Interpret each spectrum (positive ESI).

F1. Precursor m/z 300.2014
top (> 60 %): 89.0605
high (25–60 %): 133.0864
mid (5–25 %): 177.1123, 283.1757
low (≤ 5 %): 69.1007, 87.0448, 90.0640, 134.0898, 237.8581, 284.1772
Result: Formula C12H26O7, ion [M+NH4]+. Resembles Hexaethylene glycol (OCCOCCOCCOCCOCCOCCO) but not peak for peak; possibly an isomer. Retention 114 s.
Fragment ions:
m/z 87.0448 C4H7O2+
m/z 89.0605 C4H9O2+
m/z 133.0864 C6H13O3+

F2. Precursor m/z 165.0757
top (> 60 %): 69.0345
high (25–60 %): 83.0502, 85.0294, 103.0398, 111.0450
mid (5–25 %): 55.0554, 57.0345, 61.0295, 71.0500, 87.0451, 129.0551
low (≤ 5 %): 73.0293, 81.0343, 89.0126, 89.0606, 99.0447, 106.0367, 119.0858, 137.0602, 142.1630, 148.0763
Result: C6H14O6, [M+H-H2O]+: Mannitol or an isomer (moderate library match). OCC(O)C(O)C(O)C(O)CO A positional isomer or stereoisomer could give the same spectrum. Retention 147 s.
Fragment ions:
m/z 55.0554 C4H7+
m/z 57.0345 C3H5O+
m/z 61.0295 C2H5O2+
m/z 69.0345 C4H5O+
m/z 71.0500 C4H7O+
m/z 73.0293 C3H5O2+
m/z 81.0343 C5H5O+
m/z 83.0502 C5H7O+
m/z 85.0294 C4H5O2+
m/z 87.0451 C4H7O2+
m/z 99.0447 C5H7O2+
m/z 103.0398 C4H7O3+
m/z 111.0450 C6H7O2+
m/z 129.0551 C6H9O3+

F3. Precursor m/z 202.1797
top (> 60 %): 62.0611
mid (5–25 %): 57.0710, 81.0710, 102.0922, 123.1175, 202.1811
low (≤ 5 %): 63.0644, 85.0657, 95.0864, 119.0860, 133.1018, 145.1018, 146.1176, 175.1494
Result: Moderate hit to 4-Hydroxy-1-(2-hydroxyethyl)-2,2,6,6-tetramethylpiperidine, CC1(C)CC(O)CC(C)(C)N1CCO; C11H23NO2 as [M+H]+. The formula is firmer than the structure. Retention 372 s.
Fragment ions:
m/z 57.0710 C4H9+
m/z 62.0611 C2H8NO+
m/z 81.0710 C6H9+
m/z 85.0657 C5H9O+
m/z 95.0864 C7H11+
m/z 102.0922 C5H12NO+
m/z 123.1175 C9H15+
m/z 146.1176 C7H16NO2+
m/z 202.1811 C11H24NO2+ (precursor)

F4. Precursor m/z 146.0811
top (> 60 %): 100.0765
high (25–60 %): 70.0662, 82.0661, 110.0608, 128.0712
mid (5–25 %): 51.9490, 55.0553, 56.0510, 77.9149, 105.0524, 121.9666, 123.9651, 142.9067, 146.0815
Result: Formula C6H11NO3, ion [M+H]+. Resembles 1-hydroxypiperidine-2-carboxylic acid (O=C(O)C1CCCCN1O) but not peak for peak; possibly an isomer. Retention 606 s.
Fragment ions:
m/z 55.0553 C4H7+
m/z 70.0662 C4H8N+
m/z 82.0661 C5H8N+
m/z 100.0765 C5H10NO+
m/z 110.0608 C6H8NO+
m/z 128.0712 C6H10NO2+
m/z 146.0815 C6H12NO3+ (precursor)

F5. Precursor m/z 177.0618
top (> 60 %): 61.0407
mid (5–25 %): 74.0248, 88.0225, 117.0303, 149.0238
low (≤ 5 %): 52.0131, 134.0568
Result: Putatively Allantoic acid (C4H8N4O4, [M+H]+): N=C(O)NC(NC(=N)O)C(=O)O Regioisomers cannot be ruled out by MS2. Retention 798 s.
Fragment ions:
m/z 74.0248 C2H4NO2+
m/z 117.0303 C3H5N2O3+
m/z 134.0568 C3H8N3O3+

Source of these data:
Organism or sample type: Bradyrhizobium
Mass spectrometer: Q Exactive
Preparation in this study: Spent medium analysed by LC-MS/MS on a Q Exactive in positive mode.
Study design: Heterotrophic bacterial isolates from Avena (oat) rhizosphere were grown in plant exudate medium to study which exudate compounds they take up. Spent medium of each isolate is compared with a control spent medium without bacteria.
Method: Q Exactive, positive mode, LC-MS/MS
Strain: URHA0013
Material: spent medium
Treatment: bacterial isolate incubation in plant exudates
Study: Avena isolates exudates uptake
Accession: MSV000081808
